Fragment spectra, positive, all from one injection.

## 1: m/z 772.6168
strong (>30%): 184.0722 [C5H15NO4P+] 755.5854
medium (5-30%): 89.0594 133.0873 177.1079 309.1919 341.3431 [C22H45O2+] 449.3333 503.3217 763.9303
Interpretation: [M+H]+ of PC O-36:2, C44H86NO7P (rule-based lipid annotation). Eluted at 4.1 min.

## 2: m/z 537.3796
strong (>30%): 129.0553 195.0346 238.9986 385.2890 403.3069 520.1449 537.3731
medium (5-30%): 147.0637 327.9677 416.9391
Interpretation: Unknown. Eluted at 3.9 min.

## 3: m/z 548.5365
strong (>30%): 264.2689 [C18H34N+] 548.5393 [C36H70NO2+ (precursor)]
medium (5-30%): 252.2672 [C17H34N+] 282.2750 530.5256 [C36H68NO+ (loss of H2O)]
weak (<5%): 195.1207 305.1362 306.1459 323.1461 518.5366
Interpretation: Fragments are those of a ceramide. Mass fits Cer 18:1;O2/18:0, C36H71NO3, as [M+H-H2O]+. Eluted at 6.8 min.

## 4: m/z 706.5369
strong (>30%): 184.0733 [C5H15NO4P+] 706.5341 [C38H77NO8P+ (precursor)]
medium (5-30%): 704.2678
weak (<5%): 86.0977 124.9997 [C2H6O4P+] 184.9614 185.0751 186.0770 468.3079 496.3350
Interpretation: [M+H]+ of PC 30:0, C38H76NO8P (rule-based lipid annotation). Eluted at 5.9 min.

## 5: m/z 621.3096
strong (>30%): 509.1837 [C25H35O7P2+] 565.2463 [C29H43O7P2+ (loss of C4H8)] 621.3070 [C33H51O7P2+ (precursor)]
medium (5-30%): 223.0521 [C11H12O3P+] 271.2054 [C19H27O+] 279.1146 335.1770 433.1532 [C19H31O7P2+] 453.1221 [C21H27O7P2+]
weak (<5%): 397.0594 [C17H19O7P2+]
Interpretation: Ion C33H51O7P2+, likely [M+H]+ of C33H50O7P2; structure open. Class: Benzene and substituted derivatives. Eluted at 4.8 min.
Structure candidates for C33H50O7P2 [M+H]+, most likely first: CC(C)(C)c1ccc(OP2OCC3(CO2)COP(=O)(Oc2ccc(C(C)(C)C)cc2C(C)(C)C)OC3)c(C(C)(C)C)c1, p=0.30 | CC(C)(C)c1ccc(OP2(=O)OCC3(CO2)COP(=O)(c2ccc(C(C)(C)C)cc2C(C)(C)C)OC3)c(C(C)(C)C)c1 (in silico), p=0.04 | other, p=0.66

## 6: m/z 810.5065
strong (>30%): 625.5122 669.4846 810.5104 [C47H73NO8P+ (precursor)]
weak (<5%): 184.0739 339.2840 385.2753 [C25H37O3+] 616.1794 623.5005 [C41H67O4+] 624.5016 627.4858
Interpretation: Lipid: PE 42:11 (C47H72NO8P, [M+H]+). Sum composition; the individual chains are not resolved. Eluted at 5.5 min.

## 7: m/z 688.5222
strong (>30%): 688.5259 [C38H75NO7P+ (precursor)]
medium (5-30%): 280.2988 [C19H38N+] 299.2576 [C18H35O3+] 311.2588 [C19H35O3+] 313.2693 325.2720 [C20H37O3+] 364.2570 378.2785 547.5074 [C36H67O3+] 671.3810
Interpretation: Ion C38H75NO7P+, likely [M+H]+ of C38H74NO7P; structure open. Class: Glycerophospholipids. Eluted at 6.9 min.

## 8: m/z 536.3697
strong (>30%): 395.3521 [C25H47O3+] 536.3684 [C27H55NO7P+ (precursor)]
medium (5-30%): 281.0524 364.3542 475.3235 503.1057 518.3526 519.1392
weak (<5%): 195.0325 476.2978
Interpretation: Lipid: LPE 22:1 (C27H54NO7P, [M+H]+). Eluted at 3.7 min.

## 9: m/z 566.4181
strong (>30%): 372.0574 425.3991 [C27H53O3+] 566.4096
medium (5-30%): 195.0368 196.0410 329.0084 371.0543 394.4206 548.4029 [C29H59NO6P+ (loss of H2O)]
weak (<5%): 330.0058
Interpretation: [M+H]+ of LPE 24:0, C29H60NO7P (rule-based lipid annotation). Eluted at 5.3 min.

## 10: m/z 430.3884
strong (>30%): 430.3870 [C25H52NO4+ (precursor)]
medium (5-30%): 174.1478 [C9H20NO2+] 297.2775 [C19H37O2+]
weak (<5%): 69.0754 95.0847 [C7H11+] 98.0958 [C6H12N+] 114.0914 [C6H12NO+] 156.1369 412.3784 [C25H50NO3+ (loss of H2O)] 413.3696
Interpretation: Ion C25H52NO4+, likely [M+H]+ of C25H51NO4; structure open. Class: Fatty Acyls. Eluted at 4.3 min.
Structure candidates for C25H51NO4 [M+H]+, most likely first: CCCCCCCCCCCCCCCC(=O)OC(C)CN(CC(C)O)CC(C)O (in silico), p=0.17 | other, p=0.83

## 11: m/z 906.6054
strong (>30%): 629.5451
medium (5-30%): 889.5767 [C47H86O13P+ (loss of NH3)]
weak (<5%): 341.3044 627.5112 653.5543 802.4595 846.5344 848.5905
Interpretation: Level 3: PI 38:3 | C47H85O13P | [M+NH4]+. Sum composition; the individual chains are not resolved. Eluted at 6.3 min.

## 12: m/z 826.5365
strong (>30%): 826.5321 [C46H78NNaO8P+ (precursor)]
medium (5-30%): 643.4664 767.4567 [C43H69NaO8P+ (loss of C3H9N)]
weak (<5%): 313.2717 [C19H37O3+] 549.4830 [C33H66NaO4+] 621.4796 693.4464 752.4951 752.5177 752.5369
Interpretation: [M+Na]+ of PC 38:7, C46H78NO8P. Eluted at 5.5 min.

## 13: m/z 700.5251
strong (>30%): 311.2573 [C19H35O3+] 390.2758 [C20H41NO4P+] 700.5263 [C39H75NO7P+ (precursor)]
medium (5-30%): 339.2887 [C21H39O3+] 559.5061 [C37H67O3+]
weak (<5%): 292.2993 [C20H38N+] 313.2717 [C19H37O3+] 362.2432 434.2684 [C21H41NO6P+] 682.5144
Interpretation: Ion C39H75NO7P+, likely [M+H]+ of C39H74NO7P; structure open. Class: Glycerophospholipids. Eluted at 6.7 min.

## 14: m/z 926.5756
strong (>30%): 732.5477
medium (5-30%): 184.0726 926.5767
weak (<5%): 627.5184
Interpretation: Ion formula C47H86NNaO13P+; adduct and structure open. Another ion of the same compound would help confirm this. Eluted at 6.1 min.

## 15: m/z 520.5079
strong (>30%): 264.2692 [C18H34N+] 520.5064 [C34H66NO2+ (precursor)]
medium (5-30%): 252.2683 [C17H34N+] 282.2791 [C18H36NO+] 502.4942 [C34H64NO+ (loss of H2O)]
weak (<5%): 256.2613 502.5193
Interpretation: Ion formula C34H66NO2+; adduct and structure open. Class: Sphingolipids. Eluted at 6.9 min.

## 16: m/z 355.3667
strong (>30%): 321.3148 338.3409 [C22H44NO+ (loss of NH3)]
medium (5-30%): 69.0717 83.0865 [C6H11+] 97.1018 [C7H13+] 121.1014 [C9H13+] 135.1165 [C10H15+] 149.1321 [C11H17+] 163.1477 [C12H19+] 303.3042
Interpretation: Tentative composition C22H47N2O+. Eluted at 4.5 min.

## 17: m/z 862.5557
strong (>30%): 520.5058 [C34H66NO2+] 677.5466 844.6076 862.5581 [C48H81NO10P+ (precursor)]
medium (5-30%): 264.2675 [C18H34N+] 538.5178 [C34H68NO3+] 682.5609 [C40H76NO7+] 804.5500 [C46H79NO8P+ (loss of C2H2O2)]
weak (<5%): 339.2886 [C21H39O3+] 502.4953 [C34H64NO+]
Interpretation: Fragments are those of a phosphatidylserine. Mass fits PS 42:7, C48H80NO10P, as [M+H]+. Eluted at 5.9 min.

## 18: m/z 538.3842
strong (>30%): 223.0639 397.3634 538.3837 [C27H57NO7P+ (precursor)]
medium (5-30%): 207.0311 281.0503 299.0597 366.3696 520.3751 [C27H55NO6P+ (loss of H2O)] 521.1150
weak (<5%): 477.3351 [C25H50O6P+ (loss of C2H7NO)]
Interpretation: Level 3: LPE 22:0 | C27H56NO7P | [M+H]+. Eluted at 4.4 min.

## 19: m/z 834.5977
strong (>30%): 834.5925 [C48H85NO8P+ (precursor)]
medium (5-30%): 184.0740 [C5H15NO4P+] 831.9174
weak (<5%): 86.0988 125.0010 184.9625 506.3581 524.3684 [C26H55NO7P+] 550.3237 651.5316
Interpretation: Lipid: PC 40:6 (C48H84NO8P, [M+H]+). Eluted at 6.8 min.

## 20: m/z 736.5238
strong (>30%): 184.0736 [C5H15NO4P+] 185.0764
medium (5-30%): 186.0781 734.2034
weak (<5%): 86.0980 125.0002 [C2H6O4P+] 339.2888 398.2466 498.3424
Interpretation: ether phosphatidylcholine; PC O-34:6; C42H74NO7P; [M+H]+. Eluted at 6.6 min.

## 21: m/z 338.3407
strong (>30%): 303.3044 [C22H39+ (loss of H2O + NH3)] 321.3150 [C22H41O+ (loss of NH3)] 338.3414 [C22H44NO+ (precursor)]
medium (5-30%): 57.0727 69.0716 83.0867 97.1019 [C7H13+] 121.1016 [C9H13+] 135.1169 [C10H15+] 149.1323 [C11H17+]
Interpretation: Ion formula C22H44NO+; adduct and structure open. Eluted at 4.5 min.

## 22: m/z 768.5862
strong (>30%): 627.5238 768.5836 [C44H83NO7P+ (precursor)]
medium (5-30%): 184.0725 [C5H15NO4P+] 626.5157 [C33H73NO7P+] 760.5818
weak (<5%): 341.3045 342.3063 343.3073 625.5128
Interpretation: Lipid: PC O-36:4 (C44H82NO7P, [M+H]+). Eluted at 6.7 min.

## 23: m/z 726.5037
strong (>30%): 726.5025 [C38H74NNaO8P+ (precursor)]
medium (5-30%): 543.4351 667.4281 [C35H65NaO8P+ (loss of C3H9N)]
weak (<5%): 146.9817 [C2H5NaO4P+] 521.4536 532.4848 585.5262 644.3151 644.3446 653.4349
Interpretation: [M+Na]+ of PC 30:1, C38H74NO8P. Eluted at 5.4 min.

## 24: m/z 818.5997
strong (>30%): 760.5727 [C46H81O6P+•] 818.6042 [C48H85NO7P+ (precursor)]
medium (5-30%): 184.0730 [C5H15NO4P+] 629.5452 649.5146 738.6198 759.5647 [C46H80O6P+ (loss of C2H5NO)] 809.5820 810.5895
weak (<5%): 806.5616
Interpretation: Ion C48H85NO7P+, likely [M+H]+ of C48H84NO7P; structure open. Eluted at 6.3 min.

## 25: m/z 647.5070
strong (>30%): 184.0727 [C5H15NO4P+] 647.5074 [C35H72N2O6P+ (precursor)]
medium (5-30%): 453.0917
weak (<5%): 59.0612 86.1043 217.0184 259.0726 453.3645 453.3772
Interpretation: SM 30:1;O2, C35H71N2O6P, [M+H]+; sphingomyelin by its class-specific fragments. Eluted at 4.4 min.

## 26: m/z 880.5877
strong (>30%): 603.5333 [C39H71O4+]
medium (5-30%): 863.5600 [C45H84O13P+ (loss of NH3)] 880.5841 [C45H87NO13P+ (precursor)]
weak (<5%): 184.0732 695.5018 822.5958
Interpretation: [M+NH4]+ of PI 36:2, C45H83O13P (rule-based lipid annotation). Sum composition; the individual chains are not resolved. Eluted at 6.0 min.

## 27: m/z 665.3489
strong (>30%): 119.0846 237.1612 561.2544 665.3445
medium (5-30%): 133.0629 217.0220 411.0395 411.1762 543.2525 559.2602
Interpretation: Not annotated. Eluted at 4.4 min.

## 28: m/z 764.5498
strong (>30%): 184.0732 [C5H15NO4P+] 387.2898 [C25H39O3+] 623.5343 764.5389
medium (5-30%): 376.2642 [C26H34NO+] 378.2748 [C19H41NO4P+] 386.2749 389.3046 [C25H41O3+] 510.2898 579.5355 [C37H71O4+]
Interpretation: Ion formula C44H79NO7P+; adduct and structure open. Class: Glycerophospholipids. Eluted at 7.0 min.

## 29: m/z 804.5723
strong (>30%): 619.5632 [C40H75O4+] 804.5703 [C43H83NO10P+ (precursor)]
medium (5-30%): 184.0712 604.5396 [C35H75NO4P+] 605.5479 [C39H73O4+] 746.5942 786.6115 786.6492
weak (<5%): 264.2703 787.6108
Interpretation: [M+H]+ of PS 37:1, C43H82NO10P (rule-based lipid annotation). Sum composition; the individual chains are not resolved. Eluted at 6.9 min.

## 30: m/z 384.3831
strong (>30%): 384.3836 [C24H50NO2+ (precursor)]
medium (5-30%): 62.0611 [C2H8NO+] 366.3695 367.2628 367.3564 [C24H47O2+ (loss of NH3)]
weak (<5%): 59.0596 81.0722 149.0231 296.2851 367.2077
Interpretation: Fragments are those of a N-acylethanolamine. Mass fits NAE 22:0, C24H49NO2, as [M+H]+. Eluted at 5.2 min.

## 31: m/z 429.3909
strong (>30%): 109.1015 [C8H13+] 393.3738 [C26H49O2+ (loss of 2 H2O)] 411.3829 [C26H51O3+ (loss of H2O)]
medium (5-30%): 67.0573 127.1124 [C8H15O+] 180.9976 195.0332 267.2711 371.0519 429.3918 [C26H53O4+ (precursor)]
Interpretation: Ion C26H53O4+, likely [M+H]+ of C26H52O4; structure open. Class: Fatty Acyls. Eluted at 4.7 min.

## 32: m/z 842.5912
strong (>30%): 657.5793 [C43H77O4+] 842.5811 [C46H85NO10P+ (precursor)]
medium (5-30%): 701.5513
weak (<5%): 339.2988 655.4520 656.5378 668.2919
Interpretation: Fragments are those of a phosphatidylserine. Mass fits PS 40:3, C46H84NO10P, as [M+H]+. Only the total of carbons and double bonds is known. Eluted at 6.8 min.

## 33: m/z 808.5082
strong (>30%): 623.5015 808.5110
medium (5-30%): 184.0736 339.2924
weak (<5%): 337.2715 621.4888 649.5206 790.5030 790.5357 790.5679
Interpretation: PS 38:6, C44H74NO10P, [M+H]+; phosphatidylserine by its class-specific fragments. Sum composition; the individual chains are not resolved. Eluted at 5.2 min.

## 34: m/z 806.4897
strong (>30%): 184.0726 806.4821
medium (5-30%): 185.0750 186.0774 207.9983 [C3H8NNaO6P+] 621.4873 711.5331
weak (<5%): 599.4961 719.4451 803.9519
Interpretation: Ion formula C42H74NNaO10P+; adduct and structure open. Class: Glycerophospholipids. Another ion of the same compound would help confirm this. Eluted at 5.5 min.

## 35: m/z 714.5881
strong (>30%): 264.2670 [C18H34N+] 534.5232 [C35H68NO2+] 696.5714 714.5790 [C41H80NO8+ (precursor)]
medium (5-30%): 250.2521 [C17H32N+] 282.2788 [C18H36NO+] 516.5125 [C35H66NO+]
weak (<5%): 326.2686 504.5091 552.5283
Interpretation: HexCer 18:1;O2/17:0, C41H79NO8, [M+H]+; hexosylceramide by its class-specific fragments. Double-bond positions are not determined. Eluted at 6.5 min.

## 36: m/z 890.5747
strong (>30%): 613.5193 [C40H69O4+] 832.5715
medium (5-30%): 184.0726 [C5H15NO4P+] 611.5310 612.5453 831.5691 873.5629
weak (<5%): 185.0766 327.2865 830.5681
Interpretation: Ion formula C46H85NO13P+; adduct and structure open. Eluted at 5.8 min.

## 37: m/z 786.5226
strong (>30%): 601.5172 [C39H69O4+] 786.5212 [C42H77NO10P+ (precursor)]
medium (5-30%): 645.4843 [C36H70O7P+]
weak (<5%): 352.2826
Interpretation: Ion formula C42H77NO10P+; adduct and structure open. Class: Glycerophospholipids. Eluted at 5.6 min.

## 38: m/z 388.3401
strong (>30%): 129.0547 [C6H9O3+] 371.3150 [C22H43O4+ (loss of NH3)]
medium (5-30%): 71.0882 101.0615 111.0445 [C6H7O2+] 147.0652 [C6H11O4+] 241.1784 259.1899 [C14H27O4+] 388.3415 [C22H46NO4+ (precursor)]
weak (<5%): 83.0496
Interpretation: Ion formula C22H46NO4+; adduct and structure open. Eluted at 3.6 min.

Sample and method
Run type: pooled QC
Method: positive ion mode
Study: Metabolomics Workbench ST000667 - GNPS - Diabetic Microvascular Plasma/Tissue Comparison
Tags: Metabolomics Workbench, ST000667, MS analysis
Repository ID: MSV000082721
